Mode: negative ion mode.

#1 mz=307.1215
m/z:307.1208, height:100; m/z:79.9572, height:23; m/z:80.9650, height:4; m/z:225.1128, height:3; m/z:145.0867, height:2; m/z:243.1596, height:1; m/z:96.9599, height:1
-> Likely formula C13H24O6S ([M-H]-, ion C13H23O6S-). Elutes at 3.7 min. CE 30.
Peak assignments: m/z 80.9650 HO3S- | m/z 145.0867 C7H13O3- | m/z 225.1128 C12H17O4- (loss of CH6O2S) | m/z 243.1596 C13H23O4- (loss of O2S) | m/z 307.1208 C13H23O6S- (precursor)

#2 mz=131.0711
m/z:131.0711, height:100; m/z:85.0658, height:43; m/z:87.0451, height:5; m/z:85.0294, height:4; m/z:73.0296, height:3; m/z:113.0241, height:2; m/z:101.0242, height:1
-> Ion formula C6H11O3-; adduct and structure open. Elutes at 3.6 min. CE 30.
Peak assignments: m/z 73.0296 C3H5O2- (loss of C3H6O) | m/z 85.0294 C4H5O2- (loss of C2H6O) | m/z 85.0658 C5H9O- (loss of CH2O2) | m/z 87.0451 C4H7O2- (loss of C2H4O) | m/z 131.0711 C6H11O3- (precursor)

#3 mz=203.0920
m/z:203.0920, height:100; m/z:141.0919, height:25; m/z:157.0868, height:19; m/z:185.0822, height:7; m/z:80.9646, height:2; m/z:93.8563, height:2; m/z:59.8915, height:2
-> Ion formula C9H15O5-; adduct and structure open. Elutes at 3.5 min. CE 30.
Peak assignments: m/z 141.0919 C8H13O2- (loss of CH2O3) | m/z 157.0868 C8H13O3- (loss of CH2O2) | m/z 185.0822 C9H13O4- (loss of H2O) | m/z 203.0920 C9H15O5- (precursor)

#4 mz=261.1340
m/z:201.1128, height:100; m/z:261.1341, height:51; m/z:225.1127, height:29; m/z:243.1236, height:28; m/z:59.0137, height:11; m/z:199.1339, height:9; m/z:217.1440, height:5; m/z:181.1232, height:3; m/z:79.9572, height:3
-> Ion formula C12H21O6-; adduct and structure open. Elutes at 3.7 min. CE 30.
Peak assignments: m/z 59.0137 C2H3O2- | m/z 199.1339 C11H19O3- (loss of CH2O3) | m/z 201.1128 C10H17O4- (loss of C2H4O2) | m/z 217.1440 C11H21O4- (loss of CO2) | m/z 225.1127 C12H17O4- (loss of 2 H2O) | m/z 243.1236 C12H19O5- (loss of H2O) | m/z 261.1341 C12H21O6- (precursor)

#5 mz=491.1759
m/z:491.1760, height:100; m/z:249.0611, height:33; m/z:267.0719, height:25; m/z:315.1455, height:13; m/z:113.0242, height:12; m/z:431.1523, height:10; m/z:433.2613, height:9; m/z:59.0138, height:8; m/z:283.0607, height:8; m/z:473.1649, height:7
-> Ion formula C21H31O13-; adduct and structure open. Elutes at 3.6 min. CE 30.
Peak assignments: m/z 59.0138 C2H3O2- | m/z 113.0242 C5H5O3- | m/z 249.0611 C9H13O8- | m/z 267.0719 C9H15O9- | m/z 473.1649 C21H29O12- (loss of H2O) | m/z 491.1760 C21H31O13- (precursor)

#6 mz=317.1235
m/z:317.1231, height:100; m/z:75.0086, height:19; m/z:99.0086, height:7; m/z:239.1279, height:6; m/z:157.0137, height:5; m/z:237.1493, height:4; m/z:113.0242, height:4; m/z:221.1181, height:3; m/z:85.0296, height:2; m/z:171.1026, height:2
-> Likely formula C14H22O8 ([M-H]-, ion C14H21O8-). Elutes at 3.7 min. CE 30.
Peak assignments: m/z 75.0086 C2H3O3- | m/z 85.0296 C4H5O2- | m/z 99.0086 C4H3O3- | m/z 113.0242 C5H5O3- | m/z 157.0137 C6H5O5- | m/z 171.1026 C9H15O3- | m/z 221.1181 C13H17O3- (loss of CH4O5) | m/z 239.1279 C13H19O4- (loss of CH2O4) | m/z 317.1231 C14H21O8- (precursor)

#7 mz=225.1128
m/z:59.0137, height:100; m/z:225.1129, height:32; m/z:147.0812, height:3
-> Ion formula C12H17O4-; adduct and structure open. Elutes at 3.6 min. CE 30.
Peak assignments: m/z 59.0137 C2H3O2- | m/z 225.1129 C12H17O4- (precursor)

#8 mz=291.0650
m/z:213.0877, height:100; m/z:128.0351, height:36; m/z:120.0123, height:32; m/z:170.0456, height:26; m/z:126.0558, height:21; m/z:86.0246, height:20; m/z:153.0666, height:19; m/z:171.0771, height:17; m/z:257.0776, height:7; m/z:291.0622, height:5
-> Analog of gamma-Glutamylcysteine (NC(CCC(=O)NC(CS)C(=O)O)C(=O)O); mass difference +42.0106, +C2H2O. Formula C10H16N2O6S, [M-H]-. The link is tentative. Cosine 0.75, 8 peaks. Elutes at 3.6 min. CE 30.
Peak assignments: m/z 86.0246 C3H4NO2- | m/z 120.0123 C3H6NO2S- | m/z 128.0351 C5H6NO3- | m/z 153.0666 C7H9N2O2- | m/z 170.0456 C7H8NO4- | m/z 171.0771 C7H11N2O3- | m/z 213.0877 C9H13N2O4- (loss of CH2O2S) | m/z 257.0776 C10H13N2O6- (loss of H2S) | m/z 291.0622 C10H15N2O6S- (precursor)

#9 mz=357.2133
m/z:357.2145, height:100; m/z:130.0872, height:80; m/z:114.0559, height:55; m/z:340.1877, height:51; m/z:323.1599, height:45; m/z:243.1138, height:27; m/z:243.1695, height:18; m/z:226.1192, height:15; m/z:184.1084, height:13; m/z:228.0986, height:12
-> Ion formula C16H29N4O5-; adduct and structure open. Class: Polypeptides. Elutes at 3.5 min. CE 30.
Peak assignments: m/z 114.0559 C5H8NO2- | m/z 130.0872 C6H12NO2- | m/z 184.1084 C8H14N3O2- | m/z 226.1192 C10H16N3O3- | m/z 228.0986 C9H14N3O4- | m/z 243.1138 C14H15N2O2- | m/z 340.1877 C16H26N3O5- (loss of NH3) | m/z 357.2145 C16H29N4O5- (precursor)

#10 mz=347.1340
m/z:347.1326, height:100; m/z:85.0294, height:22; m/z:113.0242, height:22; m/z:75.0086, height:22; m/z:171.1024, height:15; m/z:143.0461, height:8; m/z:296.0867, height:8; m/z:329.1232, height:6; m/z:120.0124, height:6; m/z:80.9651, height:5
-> Ion formula C15H23O9-; adduct and structure open. Elutes at 3.7 min. CE 30.
Peak assignments: m/z 75.0086 C2H3O3- | m/z 85.0294 C4H5O2- | m/z 113.0242 C5H5O3- | m/z 171.1024 C9H15O3- | m/z 329.1232 C15H21O8- (loss of H2O) | m/z 347.1326 C15H23O9- (precursor)

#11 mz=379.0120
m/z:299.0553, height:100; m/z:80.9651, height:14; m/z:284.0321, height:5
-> Likely formula C16H12O9S ([M-H]-, ion C16H11O9S-). Class: Flavonoids. Elutes at 3.7 min. CE 30.
Peak assignments: m/z 80.9651 HO3S- | m/z 299.0553 C16H11O6- (loss of SO3)
Chance of each structure for C16H12O9S [M-H]-: COc1cc(O)c2c(=O)cc(-c3ccccc3O)oc2c1OS(=O)(=O)O (in silico) (12%) | COc1cc(O)c2c(=O)cc(-c3ccccc3OS(=O)(=O)O)oc2c1O (in silico) (3%) | not listed (85%)

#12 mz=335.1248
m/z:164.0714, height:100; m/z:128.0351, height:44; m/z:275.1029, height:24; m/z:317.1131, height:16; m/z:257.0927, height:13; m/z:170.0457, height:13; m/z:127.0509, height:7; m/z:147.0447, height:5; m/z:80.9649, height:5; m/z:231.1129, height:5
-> Ion formula C16H19N2O6-; adduct and structure open. Class: Carboxylic acids and derivatives. Elutes at 3.6 min. CE 30.
Peak assignments: m/z 127.0509 C5H7N2O2- | m/z 128.0351 C5H6NO3- | m/z 147.0447 C9H7O2- | m/z 164.0714 C9H10NO2- | m/z 170.0457 C7H8NO4- | m/z 231.1129 C13H15N2O2- | m/z 257.0927 C14H13N2O3- (loss of C2H6O3) | m/z 275.1029 C14H15N2O4- (loss of C2H4O2) | m/z 317.1131 C16H17N2O5- (loss of H2O)

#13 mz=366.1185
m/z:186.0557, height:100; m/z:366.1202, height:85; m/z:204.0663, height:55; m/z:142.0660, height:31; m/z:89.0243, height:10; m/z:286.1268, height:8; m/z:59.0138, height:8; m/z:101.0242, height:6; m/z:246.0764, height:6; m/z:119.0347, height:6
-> Likely formula C17H21NO8 ([M-H]-, ion C17H20NO8-). Class: Indoles and derivatives. Elutes at 3.6 min. CE 30.
Peak assignments: m/z 59.0138 C2H3O2- | m/z 89.0243 C3H5O3- | m/z 101.0242 C4H5O3- | m/z 119.0347 C4H7O4- | m/z 142.0660 C10H8N- | m/z 186.0557 C11H8NO2- | m/z 204.0663 C11H10NO3- | m/z 246.0764 C13H12NO4- | m/z 366.1202 C17H20NO8- (precursor)
Chance of each structure for C17H21NO8 [M-H]-: O=C(O)C(Cc1c[nH]c2ccccc12)OC1OC(CO)C(O)C(O)C1O (in silico) (22%) | O=C(OC1OC(CO)C(O)C(O)C1O)C(O)Cc1cc2ccccc2[nH]1 (5%) | not listed (73%)

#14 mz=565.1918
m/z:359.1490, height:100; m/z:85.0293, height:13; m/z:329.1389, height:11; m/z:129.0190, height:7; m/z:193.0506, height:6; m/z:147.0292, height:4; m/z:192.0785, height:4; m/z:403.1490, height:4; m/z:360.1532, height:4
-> Ion formula C27H33O13-; adduct and structure open. Elutes at 3.7 min. CE 30.
Peak assignments: m/z 85.0293 C4H5O2- | m/z 129.0190 C5H5O4- | m/z 193.0506 C10H9O4- | m/z 329.1389 C19H21O5- | m/z 359.1490 C20H23O6-

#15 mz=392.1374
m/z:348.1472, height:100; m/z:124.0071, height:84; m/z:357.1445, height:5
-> Ion formula probably C16H26NO8S-. Elutes at 3.7 min. CE 30.
Peak assignments: m/z 124.0071 C2H6NO3S- | m/z 348.1472 C15H26NO6S- (loss of CO2)

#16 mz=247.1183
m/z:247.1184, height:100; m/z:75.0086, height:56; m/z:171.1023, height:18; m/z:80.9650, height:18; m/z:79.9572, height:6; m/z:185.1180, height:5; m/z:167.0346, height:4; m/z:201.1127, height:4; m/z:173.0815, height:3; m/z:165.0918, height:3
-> Ion formula C11H19O6-; adduct and structure open. Elutes at 3.6 min. CE 30.
Peak assignments: m/z 75.0086 C2H3O3- | m/z 165.0918 C10H13O2- (loss of CH6O4) | m/z 167.0346 C8H7O4- (loss of C3H12O2) | m/z 171.1023 C9H15O3- (loss of C2H4O3) | m/z 173.0815 C8H13O4- (loss of C3H6O2) | m/z 185.1180 C10H17O3- (loss of CH2O3) | m/z 201.1127 C10H17O4- (loss of CH2O2) | m/z 247.1184 C11H19O6- (precursor)

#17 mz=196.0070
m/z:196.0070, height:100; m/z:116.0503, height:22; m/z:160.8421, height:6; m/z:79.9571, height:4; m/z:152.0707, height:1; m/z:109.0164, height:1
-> Likely formula C8H7NO3S ([M-H]-, ion C8H6NO3S-). Class: Indoles and derivatives. Elutes at 3.6 min. CE 30.
Peak assignments: m/z 116.0503 C8H6N- (loss of SO3) | m/z 196.0070 C8H6NO3S- (precursor)
Chance of each structure for C8H7NO3S [M-H]-: 1H-indole-3-sulfonic acid, O=S(=O)(O)c1c[nH]c2ccccc12 (35%) | indole-1-sulfonic acid, O=S(=O)(O)n1ccc2ccccc21 (22%) | not listed (43%)

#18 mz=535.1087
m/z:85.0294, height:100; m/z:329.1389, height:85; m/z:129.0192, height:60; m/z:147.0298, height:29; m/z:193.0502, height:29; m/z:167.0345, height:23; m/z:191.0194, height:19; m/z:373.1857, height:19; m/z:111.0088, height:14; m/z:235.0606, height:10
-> Likely formula C24H24O14 ([M-H]-, ion C24H23O14-). Elutes at 3.7 min. CE 30.
Peak assignments: m/z 85.0294 C4H5O2- | m/z 111.0088 C5H3O3- | m/z 129.0192 C5H5O4- | m/z 147.0298 C5H7O5- | m/z 167.0345 C8H7O4- | m/z 191.0194 C6H7O7- | m/z 193.0502 C10H9O4- | m/z 235.0606 C12H11O5-
Chance of each structure for C24H24O14 [M-H]-: COc1cc(C=CC(=O)OC(C(=O)O)C(O)C(O)C(OC(=O)c2ccc(O)c(OC)c2)C(=O)O)ccc1O (in silico) (6%) | COc1cc(C=CC(=O)OC(C(O)C(=O)O)C(O)C(OC(=O)c2ccc(O)c(OC)c2)C(=O)O)ccc1O (in silico) (3%) | COc1cc(C=CC(=O)OC(C(=O)O)C(O)C(OC(=O)c2ccc(O)c(OC)c2)C(O)C(=O)O)ccc1O (in silico) (3%) | not listed (88%)

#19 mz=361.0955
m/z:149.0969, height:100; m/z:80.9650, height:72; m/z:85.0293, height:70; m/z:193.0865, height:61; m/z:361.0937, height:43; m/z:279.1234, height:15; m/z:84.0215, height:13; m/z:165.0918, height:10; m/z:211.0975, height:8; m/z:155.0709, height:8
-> Best formula C15H22O8S as [M-H]-; not identified further. Elutes at 3.6 min. CE 30.
Peak assignments: m/z 80.9650 HO3S- | m/z 85.0293 C4H5O2- | m/z 149.0969 C10H13O- | m/z 155.0709 C8H11O3- | m/z 165.0918 C10H13O2- | m/z 193.0865 C11H13O3- | m/z 211.0975 C11H15O4- | m/z 279.1234 C15H19O5- (loss of H2O3S) | m/z 361.0937 C15H21O8S- (precursor)

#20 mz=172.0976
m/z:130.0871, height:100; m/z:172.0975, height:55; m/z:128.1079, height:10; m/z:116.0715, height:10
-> Ion formula C8H14NO3-; adduct and structure open. Class: Carboxylic acids and derivatives. May be an in-source fragment. Elutes at 3.6 min. CE 30.
Peak assignments: m/z 116.0715 C5H10NO2- (loss of C3H4O) | m/z 128.1079 C7H14NO- (loss of CO2) | m/z 130.0871 C6H12NO2- (loss of C2H2O) | m/z 172.0975 C8H14NO3- (precursor)

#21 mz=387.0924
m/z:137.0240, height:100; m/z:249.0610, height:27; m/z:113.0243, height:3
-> Ion formula C16H19O11-; adduct and structure open. Elutes at 3.7 min. CE 30.
Peak assignments: m/z 137.0240 C7H5O3- | m/z 249.0610 C9H13O8-

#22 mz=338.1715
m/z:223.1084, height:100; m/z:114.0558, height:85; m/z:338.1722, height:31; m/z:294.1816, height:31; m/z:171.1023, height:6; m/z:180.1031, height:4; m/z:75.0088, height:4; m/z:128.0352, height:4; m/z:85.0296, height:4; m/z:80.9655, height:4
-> Ion formula C16H24N3O5-; adduct and structure open. Elutes at 3.7 min. CE 30.
Peak assignments: m/z 75.0088 C2H3O3- | m/z 114.0558 C5H8NO2- | m/z 128.0352 C5H6NO3- | m/z 171.1023 C9H15O3- | m/z 180.1031 C10H14NO2- | m/z 223.1084 C11H15N2O3- | m/z 294.1816 C15H24N3O3- (loss of CO2) | m/z 338.1722 C16H24N3O5- (precursor)

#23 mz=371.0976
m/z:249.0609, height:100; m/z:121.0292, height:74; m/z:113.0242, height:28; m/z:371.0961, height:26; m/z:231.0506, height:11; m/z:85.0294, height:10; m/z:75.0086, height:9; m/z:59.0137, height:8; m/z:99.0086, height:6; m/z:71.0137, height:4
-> Level 2: 6-(3-benzoyloxy-2-hydroxypropoxy)-3,4,5-trihydroxyoxane-2-carboxylic acid | C16H20O10 | [M-H]- | c1cccc(C(=O)OCC(O)COC2OC(C(=O)O)C(O)C(O)C2O)c1 Isomers are not excluded. Elutes at 3.6 min. CE 30.
Peak assignments: m/z 59.0137 C2H3O2- | m/z 71.0137 C3H3O2- | m/z 75.0086 C2H3O3- | m/z 85.0294 C4H5O2- | m/z 99.0086 C4H3O3- | m/z 113.0242 C5H5O3- | m/z 121.0292 C7H5O2- | m/z 231.0506 C9H11O7- | m/z 249.0609 C9H13O8- | m/z 371.0961 C16H19O10- (precursor)

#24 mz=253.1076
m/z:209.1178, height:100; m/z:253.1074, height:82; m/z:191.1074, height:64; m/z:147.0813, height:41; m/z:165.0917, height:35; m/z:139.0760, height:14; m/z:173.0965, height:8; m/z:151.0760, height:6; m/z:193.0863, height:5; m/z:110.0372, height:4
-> Likely formula C13H18O5 ([M-H]-, ion C13H17O5-). Elutes at 3.7 min. CE 30.
Peak assignments: m/z 139.0760 C8H11O2- | m/z 147.0813 C10H11O- | m/z 151.0760 C9H11O2- | m/z 165.0917 C10H13O2- (loss of C3H4O3) | m/z 173.0965 C12H13O- (loss of CH4O4) | m/z 191.1074 C12H15O2- (loss of CH2O3) | m/z 193.0863 C11H13O3- (loss of C2H4O2) | m/z 209.1178 C12H17O3- (loss of CO2) | m/z 253.1074 C13H17O5- (precursor)

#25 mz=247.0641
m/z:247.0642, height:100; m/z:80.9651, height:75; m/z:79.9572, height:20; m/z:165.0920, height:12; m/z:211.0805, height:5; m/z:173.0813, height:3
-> Likely formula C10H16O5S ([M-H]-, ion C10H15O5S-). Elutes at 3.6 min. CE 30.
Peak assignments: m/z 80.9651 HO3S- | m/z 165.0920 C10H13O2- (loss of H2O3S) | m/z 247.0642 C10H15O5S- (precursor)

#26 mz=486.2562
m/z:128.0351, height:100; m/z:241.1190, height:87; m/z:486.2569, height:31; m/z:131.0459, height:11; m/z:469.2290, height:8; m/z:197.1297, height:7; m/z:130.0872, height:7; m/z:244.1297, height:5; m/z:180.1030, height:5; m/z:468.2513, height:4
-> Likely formula C21H37N5O8 ([M-H]-, ion C21H36N5O8-). Elutes at 3.6 min. CE 30.
Peak assignments: m/z 128.0351 C5H6NO3- | m/z 130.0872 C6H12NO2- | m/z 131.0459 C4H7N2O3- | m/z 180.1030 C10H14NO2- | m/z 197.1297 C10H17N2O2- | m/z 241.1190 C11H17N2O4- | m/z 244.1297 C10H18N3O4- | m/z 469.2290 C21H33N4O8- (loss of NH3) | m/z 486.2569 C21H36N5O8- (precursor)

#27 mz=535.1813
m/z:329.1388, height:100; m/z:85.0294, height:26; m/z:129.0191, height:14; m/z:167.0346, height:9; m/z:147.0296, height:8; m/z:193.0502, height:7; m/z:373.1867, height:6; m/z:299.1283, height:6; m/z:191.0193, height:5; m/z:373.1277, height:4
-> Ion formula probably C26H31O12-. Elutes at 3.6 min. CE 30.
Peak assignments: m/z 85.0294 C4H5O2- | m/z 129.0191 C5H5O4- | m/z 147.0296 C5H7O5- | m/z 167.0346 C8H7O4- | m/z 191.0193 C6H7O7- | m/z 193.0502 C10H9O4- | m/z 299.1283 C18H19O4- | m/z 329.1388 C19H21O5- | m/z 373.1277 C20H21O7-

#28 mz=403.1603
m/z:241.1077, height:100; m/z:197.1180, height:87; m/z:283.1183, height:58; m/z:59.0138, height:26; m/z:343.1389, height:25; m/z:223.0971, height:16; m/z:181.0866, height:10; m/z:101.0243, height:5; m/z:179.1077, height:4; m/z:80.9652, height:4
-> Ion formula C18H27O10-; adduct and structure open. Elutes at 3.6 min. CE 30.
Peak assignments: m/z 59.0138 C2H3O2- | m/z 101.0243 C4H5O3- | m/z 179.1077 C11H15O2- | m/z 181.0866 C10H13O3- | m/z 197.1180 C11H17O3- | m/z 223.0971 C12H15O4- | m/z 241.1077 C12H17O5- | m/z 283.1183 C14H19O6- | m/z 343.1389 C16H23O8- (loss of C2H4O2)

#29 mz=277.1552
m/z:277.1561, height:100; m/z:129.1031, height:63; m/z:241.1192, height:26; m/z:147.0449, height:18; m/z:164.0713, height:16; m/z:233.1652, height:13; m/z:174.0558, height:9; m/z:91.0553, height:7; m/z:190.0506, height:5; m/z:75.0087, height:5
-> Likely formula C15H22N2O3 ([M-H]-, ion C15H21N2O3-). Elutes at 3.6 min. CE 30.
Peak assignments: m/z 75.0087 C2H3O3- | m/z 91.0553 C7H7- | m/z 129.1031 C6H13N2O- | m/z 147.0449 C9H7O2- | m/z 164.0713 C9H10NO2- | m/z 174.0558 C10H8NO2- | m/z 190.0506 C10H8NO3- (loss of C5H13N) | m/z 233.1652 C14H21N2O- (loss of CO2) | m/z 277.1561 C15H21N2O3- (precursor)
Chance of each structure for C15H22N2O3 [M-H]-: H-Leu-Phe-OH, CC(C)CC(N)C(=O)NC(Cc1ccccc1)C(=O)O (8%) | H-Ile-Phe, CCC(C)C(N)C(=O)NC(Cc1ccccc1)C(=O)O (4%) | not listed (88%)

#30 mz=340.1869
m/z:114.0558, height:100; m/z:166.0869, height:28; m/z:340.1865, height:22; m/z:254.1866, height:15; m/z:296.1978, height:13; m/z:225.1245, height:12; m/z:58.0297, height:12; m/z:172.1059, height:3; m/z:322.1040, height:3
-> Likely formula C16H27N3O5 ([M-H]-, ion C16H26N3O5-). Elutes at 3.7 min. CE 30.
Peak assignments: m/z 58.0297 C2H4NO- | m/z 114.0558 C5H8NO2- | m/z 166.0869 C9H12NO2- | m/z 225.1245 C11H17N2O3- | m/z 254.1866 C13H24N3O2- (loss of C3H2O3) | m/z 296.1978 C15H26N3O3- (loss of CO2) | m/z 340.1865 C16H26N3O5- (precursor)
Chance of each structure for C16H27N3O5 [M-H]-: CC(=O)NC(C)C(=O)NC(CC(C)C)C(=O)N1CCCC1C(=O)O (in silico) (11%) | not listed (89%)

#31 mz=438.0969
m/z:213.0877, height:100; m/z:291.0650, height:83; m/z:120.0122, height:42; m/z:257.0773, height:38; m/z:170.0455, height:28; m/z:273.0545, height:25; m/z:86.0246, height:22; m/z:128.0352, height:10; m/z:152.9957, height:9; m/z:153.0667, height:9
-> C18H20N3O8S- fits the precursor and fragments; [M-H]- of C18H21N3O8S. Structure not assigned. Elutes at 3.6 min. CE 30.
Peak assignments: m/z 86.0246 C3H4NO2- | m/z 120.0122 C3H6NO2S- | m/z 128.0352 C5H6NO3- | m/z 153.0667 C7H9N2O2- | m/z 170.0455 C7H8NO4- | m/z 213.0877 C9H13N2O4- | m/z 257.0773 C10H13N2O6- | m/z 273.0545 C10H13N2O5S- | m/z 291.0650 C10H15N2O6S-

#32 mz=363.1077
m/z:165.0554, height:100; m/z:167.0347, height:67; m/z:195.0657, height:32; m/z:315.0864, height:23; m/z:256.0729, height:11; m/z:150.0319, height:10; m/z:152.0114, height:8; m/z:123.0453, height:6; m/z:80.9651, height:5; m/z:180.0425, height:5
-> Ion formula C18H19O8-; adduct and structure open. Class: Benzene and substituted derivatives. Elutes at 3.6 min. CE 30.
Peak assignments: m/z 123.0453 C7H7O2- | m/z 150.0319 C8H6O3-• | m/z 165.0554 C9H9O3- | m/z 167.0347 C8H7O4- | m/z 195.0657 C10H11O4- | m/z 256.0729 C15H12O4-• | m/z 315.0864 C17H15O6- (loss of CH4O2)

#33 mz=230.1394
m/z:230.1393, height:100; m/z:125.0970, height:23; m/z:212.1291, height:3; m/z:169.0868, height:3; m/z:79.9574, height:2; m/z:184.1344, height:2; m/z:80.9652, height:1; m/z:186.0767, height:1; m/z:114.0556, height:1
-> Ion formula C11H20NO4-; adduct and structure open. Elutes at 3.6 min. CE 30.
Peak assignments: m/z 125.0970 C8H13O- | m/z 169.0868 C9H13O3- (loss of C2H7NO) | m/z 184.1344 C10H18NO2- (loss of CH2O2) | m/z 186.0767 C8H12NO4- (loss of C3H8) | m/z 212.1291 C11H18NO3- (loss of H2O) | m/z 230.1393 C11H20NO4- (precursor)

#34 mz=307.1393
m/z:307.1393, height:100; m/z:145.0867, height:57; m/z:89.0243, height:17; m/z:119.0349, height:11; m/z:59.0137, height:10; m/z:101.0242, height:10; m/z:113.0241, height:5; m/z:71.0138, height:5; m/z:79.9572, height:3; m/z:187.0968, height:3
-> Ion formula C13H23O8-; adduct and structure open. Elutes at 3.6 min. CE 30.
Peak assignments: m/z 59.0137 C2H3O2- | m/z 71.0138 C3H3O2- | m/z 89.0243 C3H5O3- | m/z 101.0242 C4H5O3- | m/z 113.0241 C5H5O3- | m/z 119.0349 C4H7O4- | m/z 145.0867 C7H13O3- | m/z 187.0968 C9H15O4- | m/z 307.1393 C13H23O8- (precursor)

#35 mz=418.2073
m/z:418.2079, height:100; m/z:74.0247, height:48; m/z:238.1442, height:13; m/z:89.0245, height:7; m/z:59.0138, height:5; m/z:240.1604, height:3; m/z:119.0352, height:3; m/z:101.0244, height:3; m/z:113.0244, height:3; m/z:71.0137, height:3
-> Likely formula C19H33NO9 ([M-H]-, ion C19H32NO9-). Elutes at 3.6 min. CE 30.
Peak assignments: m/z 59.0138 C2H3O2- | m/z 71.0137 C3H3O2- | m/z 74.0247 C2H4NO2- | m/z 89.0245 C3H5O3- | m/z 101.0244 C4H5O3- | m/z 113.0244 C5H5O3- | m/z 119.0352 C4H7O4- | m/z 238.1442 C13H20NO3- | m/z 240.1604 C13H22NO3- | m/z 418.2079 C19H32NO9- (precursor)

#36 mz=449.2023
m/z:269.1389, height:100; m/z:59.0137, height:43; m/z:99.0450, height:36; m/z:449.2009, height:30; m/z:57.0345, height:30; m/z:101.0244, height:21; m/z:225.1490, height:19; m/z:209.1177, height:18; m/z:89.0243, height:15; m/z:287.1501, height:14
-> Ion formula C20H33O11-; adduct and structure open. Elutes at 3.6 min. CE 30.
Peak assignments: m/z 57.0345 C3H5O- | m/z 59.0137 C2H3O2- | m/z 89.0243 C3H5O3- | m/z 99.0450 C5H7O2- | m/z 101.0244 C4H5O3- | m/z 209.1177 C12H17O3- | m/z 225.1490 C13H21O3- | m/z 269.1389 C14H21O5- | m/z 287.1501 C14H23O6- | m/z 449.2009 C20H33O11- (precursor)

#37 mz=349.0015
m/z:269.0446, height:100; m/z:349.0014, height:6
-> Likely formula C15H10O8S ([M-H]-, ion C15H9O8S-). Elutes at 3.7 min. CE 30.
Peak assignments: m/z 269.0446 C15H9O5- (loss of SO3) | m/z 349.0014 C15H9O8S- (precursor)

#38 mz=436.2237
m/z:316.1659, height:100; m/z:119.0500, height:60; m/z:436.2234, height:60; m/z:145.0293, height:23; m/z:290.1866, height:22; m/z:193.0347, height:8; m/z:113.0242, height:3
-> Ion formula C25H30N3O4-; adduct and structure open. Class: Benzene and substituted derivatives. Elutes at 3.6 min. CE 30.
Peak assignments: m/z 119.0500 C8H7O- | m/z 145.0293 C9H5O2- | m/z 290.1866 C16H24N3O2- | m/z 316.1659 C17H22N3O3- | m/z 436.2234 C25H30N3O4- (precursor)

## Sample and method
Sample origin: Mus musculus
Instrument: Thermo Orbitrap Exploris 120
Study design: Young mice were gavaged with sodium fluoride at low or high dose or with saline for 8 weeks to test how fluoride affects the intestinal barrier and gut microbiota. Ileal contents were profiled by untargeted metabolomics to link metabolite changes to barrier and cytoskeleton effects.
Sample: material: ileal contents; dose: 24 mg/kg; treatment: sodium fluoride (gavage); extract: 80% methanol-water; strain: C57BL/6J; time: 8 weeks
Dataset: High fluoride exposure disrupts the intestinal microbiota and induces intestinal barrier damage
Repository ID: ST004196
